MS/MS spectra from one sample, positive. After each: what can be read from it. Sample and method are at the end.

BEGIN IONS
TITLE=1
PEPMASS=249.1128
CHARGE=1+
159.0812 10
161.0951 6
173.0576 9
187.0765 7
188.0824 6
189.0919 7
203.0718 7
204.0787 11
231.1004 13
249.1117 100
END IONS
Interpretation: Ion formula C14H17O4+; adduct and structure open. tR 2.8 min.
Fragment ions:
- 249.1117 precursor
- 231.1004 C14H15O3+ (loss of H2O)
- 203.0718 C12H11O3+ (loss of C2H6O)
- 189.0919 C12H13O2+ (loss of C2H4O2)
- 187.0765 C12H11O2+ (loss of C2H6O2)
- 161.0951 C11H13O+ (loss of C3H4O3)
- 159.0812 C11H11O+ (loss of C3H6O3)

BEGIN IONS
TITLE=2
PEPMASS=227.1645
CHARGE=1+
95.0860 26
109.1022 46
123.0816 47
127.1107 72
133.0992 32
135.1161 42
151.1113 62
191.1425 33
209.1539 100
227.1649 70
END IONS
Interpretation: Ion formula C13H23O3+; adduct and structure open. tR 3.0 min.
Fragment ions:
- 227.1649 precursor
- 209.1539 C13H21O2+ (loss of H2O)
- 191.1425 C13H19O+ (loss of 2 H2O)
- 151.1113 C10H15O+ (loss of C3H8O2)
- 135.1161 C10H15+ (loss of C3H8O3)
- 127.1107 C8H15O+
- 123.0816 C8H11O+
- 109.1022 C8H13+
- 95.0860 C7H11+

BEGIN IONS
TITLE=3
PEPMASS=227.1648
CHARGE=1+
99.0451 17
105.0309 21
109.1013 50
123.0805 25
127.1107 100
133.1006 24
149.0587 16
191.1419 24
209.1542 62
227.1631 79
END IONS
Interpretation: Ion formula C13H23O3+; adduct and structure open. tR 3.0 min.
Fragment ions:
- 227.1631 precursor
- 209.1542 C13H21O2+ (loss of H2O)
- 191.1419 C13H19O+ (loss of 2 H2O)
- 133.1006 C10H13+ (loss of C3H10O3)
- 127.1107 C8H15O+
- 123.0805 C8H11O+
- 109.1013 C8H13+
- 99.0451 C5H7O2+

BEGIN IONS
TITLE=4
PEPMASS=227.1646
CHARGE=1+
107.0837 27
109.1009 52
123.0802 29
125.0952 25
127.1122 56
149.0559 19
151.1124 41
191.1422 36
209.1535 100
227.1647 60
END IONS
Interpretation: Ion formula C13H23O3+; adduct and structure open. tR 3.0 min.
Fragment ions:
- 227.1647 precursor
- 209.1535 C13H21O2+ (loss of H2O)
- 191.1422 C13H19O+ (loss of 2 H2O)
- 151.1124 C10H15O+ (loss of C3H8O2)
- 127.1122 C8H15O+
- 125.0952 C8H13O+
- 123.0802 C8H11O+
- 109.1009 C8H13+

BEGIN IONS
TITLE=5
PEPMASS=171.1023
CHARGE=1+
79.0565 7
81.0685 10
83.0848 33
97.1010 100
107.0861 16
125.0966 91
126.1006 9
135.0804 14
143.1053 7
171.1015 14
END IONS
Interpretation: Ion formula C9H15O3+; adduct and structure open. tR 3.2 min.
Fragment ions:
- 171.1015 precursor
- 143.1053 C8H15O2+ (loss of CO)
- 135.0804 C9H11O+ (loss of 2 H2O)
- 125.0966 C8H13O+ (loss of CH2O2)
- 107.0861 C8H11+ (loss of CH2O2 + H2O)
- 97.1010 C7H13+ (loss of C2H2O3)
- 83.0848 C6H11+ (loss of C3H4O3)
- 81.0685 C6H9+ (loss of C3H6O3)

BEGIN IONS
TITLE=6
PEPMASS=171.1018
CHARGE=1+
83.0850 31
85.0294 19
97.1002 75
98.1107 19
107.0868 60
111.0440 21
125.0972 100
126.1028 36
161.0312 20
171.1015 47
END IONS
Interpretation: Ion formula C9H15O3+; adduct and structure open. tR 3.2 min.
Fragment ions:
- 171.1015 precursor
- 125.0972 C8H13O+ (loss of CH2O2)
- 111.0440 C6H7O2+ (loss of C3H8O)
- 107.0868 C8H11+ (loss of CH2O2 + H2O)
- 97.1002 C7H13+ (loss of C2H2O3)
- 85.0294 C4H5O2+ (loss of C5H10O)
- 83.0850 C6H11+ (loss of C3H4O3)

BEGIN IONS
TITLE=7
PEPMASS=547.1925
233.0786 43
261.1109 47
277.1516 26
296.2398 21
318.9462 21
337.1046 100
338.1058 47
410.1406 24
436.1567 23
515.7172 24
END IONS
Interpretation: Unknown. tR 4.1 min.

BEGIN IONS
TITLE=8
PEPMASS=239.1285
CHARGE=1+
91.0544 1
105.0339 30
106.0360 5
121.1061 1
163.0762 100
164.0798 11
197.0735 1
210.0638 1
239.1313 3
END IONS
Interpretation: C13H19O4+; most likely C13H18O4 as [M+H]+. No structure assigned. Class: Benzene and substituted derivatives. tR 4.1 min.
Ranked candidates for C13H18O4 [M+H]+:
- 1-(2-hydroxypropoxy)propan-2-yl benzoate, CC(O)COCC(C)OC(=O)c1ccccc1 (0.30)
- 3-(3-hydroxypropoxy)propyl benzoate, O=C(OCCCOCCCO)c1ccccc1 (0.12)
- 2-(2-hydroxypropoxy)propyl benzoate, CC(O)COC(C)COC(=O)c1ccccc1 (0.06)
- 1-(1-hydroxypropan-2-yloxy)propan-2-yl benzoate, CC(CO)OCC(C)OC(=O)c1ccccc1 (0.06)
- 2-(1-hydroxypropan-2-yloxy)propyl benzoate, CC(CO)OC(C)COC(=O)c1ccccc1 (0.03)
- not listed (0.43)
Fragment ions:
- 163.0762 C10H11O2+ (loss of C3H8O2)
- 105.0339 C7H5O+

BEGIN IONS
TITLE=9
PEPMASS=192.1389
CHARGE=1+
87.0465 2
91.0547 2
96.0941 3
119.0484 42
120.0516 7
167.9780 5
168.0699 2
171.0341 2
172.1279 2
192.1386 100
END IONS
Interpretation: Ion formula C12H18NO+; adduct and structure open. Class: Benzene and substituted derivatives. tR 4.3 min.
Fragment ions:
- 192.1386 precursor
- 119.0484 C8H7O+ (loss of C4H11N)
- 91.0547 C7H7+

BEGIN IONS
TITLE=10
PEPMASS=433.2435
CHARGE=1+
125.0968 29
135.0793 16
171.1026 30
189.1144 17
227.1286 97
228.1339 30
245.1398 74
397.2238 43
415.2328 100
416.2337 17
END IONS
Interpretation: Tentative composition C21H37O9+. tR 4.4 min.
Fragment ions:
- 415.2328 C21H35O8+ (loss of H2O)
- 397.2238 C21H33O7+ (loss of 2 H2O)
- 245.1398 C12H21O5+
- 227.1286 C12H19O4+
- 171.1026 C9H15O3+
- 135.0793 C9H11O+
- 125.0968 C8H13O+

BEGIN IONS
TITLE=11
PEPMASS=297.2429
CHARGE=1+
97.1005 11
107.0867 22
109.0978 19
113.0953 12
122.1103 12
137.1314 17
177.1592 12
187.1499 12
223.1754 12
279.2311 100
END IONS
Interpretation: Ion formula C18H33O3+; adduct and structure open. tR 5.0 min.
Fragment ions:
- 279.2311 C18H31O2+ (loss of H2O)
- 137.1314 C10H17+
- 113.0953 C7H13O+
- 107.0867 C8H11+
- 97.1005 C7H13+

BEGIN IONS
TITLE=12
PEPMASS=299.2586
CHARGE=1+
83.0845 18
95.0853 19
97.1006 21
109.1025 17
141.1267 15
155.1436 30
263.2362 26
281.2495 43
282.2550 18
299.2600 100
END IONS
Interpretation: Ion formula C18H35O3+; adduct and structure open. tR 5.7 min.
Fragment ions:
- 299.2600 precursor
- 281.2495 C18H33O2+ (loss of H2O)
- 263.2362 C18H31O+ (loss of 2 H2O)
- 155.1436 C10H19O+
- 141.1267 C9H17O+
- 109.1025 C8H13+
- 97.1006 C7H13+
- 95.0853 C7H11+
- 83.0845 C6H11+

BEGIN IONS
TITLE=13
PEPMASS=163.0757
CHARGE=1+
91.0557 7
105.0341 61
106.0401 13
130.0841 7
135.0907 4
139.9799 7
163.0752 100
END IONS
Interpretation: Ion formula C10H11O2+; adduct and structure open. tR 6.1 min.
Ranked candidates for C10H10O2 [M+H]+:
- Allyl benzoate, C=CCOC(=O)c1ccccc1 (0.48)
- Benzoylacetone, CC(=O)CC(=O)c1ccccc1 (0.17)
- not listed (0.35)
Fragment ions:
- 163.0752 precursor
- 105.0341 C7H5O+ (loss of C3H6O)
- 91.0557 C7H7+ (loss of C3H4O2)

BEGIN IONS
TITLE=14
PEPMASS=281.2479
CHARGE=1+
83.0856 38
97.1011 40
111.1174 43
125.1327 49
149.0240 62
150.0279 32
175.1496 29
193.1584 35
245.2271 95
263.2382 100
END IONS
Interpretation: Ion formula C18H33O2+; adduct and structure open. tR 6.4 min.
Fragment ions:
- 263.2382 C18H31O+ (loss of H2O)
- 245.2271 C18H29+ (loss of 2 H2O)
- 193.1584 C13H21O+ (loss of C5H12O)
- 125.1327 C9H17+
- 111.1174 C8H15+
- 97.1011 C7H13+
- 83.0856 C6H11+

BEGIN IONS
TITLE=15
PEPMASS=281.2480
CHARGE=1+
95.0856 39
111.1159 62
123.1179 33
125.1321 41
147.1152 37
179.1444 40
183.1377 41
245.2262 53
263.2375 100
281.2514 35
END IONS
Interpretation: Ion formula C18H33O2+; adduct and structure open. tR 6.4 min.
Fragment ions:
- 263.2375 C18H31O+ (loss of H2O)
- 245.2262 C18H29+ (loss of 2 H2O)
- 183.1377 C11H19O2+ (loss of C7H14)
- 179.1444 C12H19O+
- 125.1321 C9H17+
- 123.1179 C9H15+
- 111.1159 C8H15+
- 95.0856 C7H11+

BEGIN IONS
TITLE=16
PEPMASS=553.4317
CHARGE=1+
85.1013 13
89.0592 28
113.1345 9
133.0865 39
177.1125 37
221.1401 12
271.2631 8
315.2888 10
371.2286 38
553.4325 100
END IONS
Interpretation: C29H61O9+; most likely C29H60O9 as [M+H]+. No structure assigned. Class: Organooxygen compounds. tR 6.7 min.
Ranked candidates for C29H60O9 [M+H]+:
- CCCCCCCCCCCCCOCCOCCOCCOCCOCCOCCOCCOCCO (0.36)
- CC(C)CCCCCCCCCCOCCOCCOCCOCCOCCOCCOCCOCCO (0.05)
- not listed (0.59)
Fragment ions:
- 553.4325 precursor
- 371.2286 C16H35O9+
- 315.2888 C19H39O3+
- 271.2631 C17H35O2+
- 221.1401 C10H21O5+
- 177.1125 C8H17O4+
- 133.0865 C6H13O3+
- 89.0592 C4H9O2+
- 85.1013 C6H13+

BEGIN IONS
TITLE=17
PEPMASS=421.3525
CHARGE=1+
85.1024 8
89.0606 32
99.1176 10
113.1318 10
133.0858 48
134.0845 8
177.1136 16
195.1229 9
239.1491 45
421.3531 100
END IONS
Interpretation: Ion formula C23H49O6+; adduct and structure open. Class: Organooxygen compounds. May be an in-source fragment. tR 6.8 min.
Fragment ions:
- 421.3531 precursor
- 239.1491 C10H23O6+
- 195.1229 C8H19O5+
- 113.1318 C8H17+
- 99.1176 C7H15+
- 85.1024 C6H13+

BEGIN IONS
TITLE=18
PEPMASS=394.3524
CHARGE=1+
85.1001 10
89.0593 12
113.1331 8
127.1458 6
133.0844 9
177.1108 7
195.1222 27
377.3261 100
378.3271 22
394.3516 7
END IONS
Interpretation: C21H48NO5+; most likely C21H44O5 as [M+NH4]+. No structure assigned. Class: Organooxygen compounds. tR 6.8 min.
Ranked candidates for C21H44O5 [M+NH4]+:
- 2-[2-[2-(2-tridecoxyethoxy)ethoxy]ethoxy]ethanol, CCCCCCCCCCCCCOCCOCCOCCOCCO (0.24)
- 2-[2-[2-[2-(11-methyldodecoxy)ethoxy]ethoxy]ethoxy]ethanol, CC(C)CCCCCCCCCCOCCOCCOCCOCCO (0.10)
- CCCCCCCCCC(C)CCOCCOCCOCCOCCO (in silico) (0.03)
- not listed (0.63)
Fragment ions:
- 394.3516 precursor
- 377.3261 C21H45O5+ (loss of NH3)
- 195.1222 C8H19O5+
- 113.1331 C8H17+
- 85.1001 C6H13+

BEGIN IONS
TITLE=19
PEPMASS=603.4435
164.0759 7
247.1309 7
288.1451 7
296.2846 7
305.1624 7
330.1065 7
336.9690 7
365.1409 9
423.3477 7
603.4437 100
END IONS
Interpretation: No confident match or formula. tR 7.2 min.

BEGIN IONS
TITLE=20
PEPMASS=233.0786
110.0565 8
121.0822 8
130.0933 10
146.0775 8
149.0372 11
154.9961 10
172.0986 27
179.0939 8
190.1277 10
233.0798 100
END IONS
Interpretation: No confident match or formula. tR 7.6 min.

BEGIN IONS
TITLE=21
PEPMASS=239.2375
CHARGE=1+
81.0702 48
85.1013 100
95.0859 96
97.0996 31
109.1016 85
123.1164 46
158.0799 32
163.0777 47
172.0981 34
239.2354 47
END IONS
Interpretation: Ion formula C16H31O+; adduct and structure open. tR 7.7 min.
Fragment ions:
- 239.2354 precursor
- 123.1164 C9H15+
- 109.1016 C8H13+
- 95.0859 C7H11+
- 85.1013 C6H13+
- 81.0702 C6H9+

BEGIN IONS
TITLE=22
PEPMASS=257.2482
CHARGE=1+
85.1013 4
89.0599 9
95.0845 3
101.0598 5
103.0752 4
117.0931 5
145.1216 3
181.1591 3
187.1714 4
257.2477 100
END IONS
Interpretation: Ion formula C16H33O2+; adduct and structure open. tR 7.8 min.
Ranked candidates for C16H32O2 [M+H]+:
- Methyl pentadecanoate, CCCCCCCCCCCCCCC(=O)OC (0.31)
- not listed (0.69)
Fragment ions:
- 257.2477 precursor
- 145.1216 C8H17O2+
- 103.0752 C5H11O2+
- 101.0598 C5H9O2+
- 95.0845 C7H11+
- 85.1013 C6H13+

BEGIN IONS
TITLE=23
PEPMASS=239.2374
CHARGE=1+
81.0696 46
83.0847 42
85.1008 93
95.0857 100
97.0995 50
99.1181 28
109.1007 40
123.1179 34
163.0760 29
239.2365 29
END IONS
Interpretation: Ion formula C16H31O+; adduct and structure open. Class: Fatty Acyls. tR 7.8 min.
Fragment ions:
- 239.2365 precursor
- 123.1179 C9H15+
- 109.1007 C8H13+
- 99.1181 C7H15+
- 95.0857 C7H11+
- 85.1008 C6H13+
- 83.0847 C6H11+
- 81.0696 C6H9+

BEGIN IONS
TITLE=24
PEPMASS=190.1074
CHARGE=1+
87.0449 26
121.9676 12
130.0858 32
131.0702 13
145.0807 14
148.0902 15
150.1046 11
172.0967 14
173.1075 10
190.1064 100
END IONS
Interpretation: Ion formula C8H16NO4+; adduct and structure open. tR 8.8 min.
Fragment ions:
- 190.1064 precursor
- 172.0967 C8H14NO3+ (loss of H2O)
- 131.0702 C6H11O3+ (loss of C2H5NO)
- 130.0858 C6H12NO2+ (loss of C2H4O2)
- 87.0449 C4H7O2+

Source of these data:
Sample origin: Homo sapiens
Acquired on: maXis (Bruker Daltonics maXis series)
Preparation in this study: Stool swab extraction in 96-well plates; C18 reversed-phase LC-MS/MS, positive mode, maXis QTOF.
Sample metadata: material: human stool
Dataset: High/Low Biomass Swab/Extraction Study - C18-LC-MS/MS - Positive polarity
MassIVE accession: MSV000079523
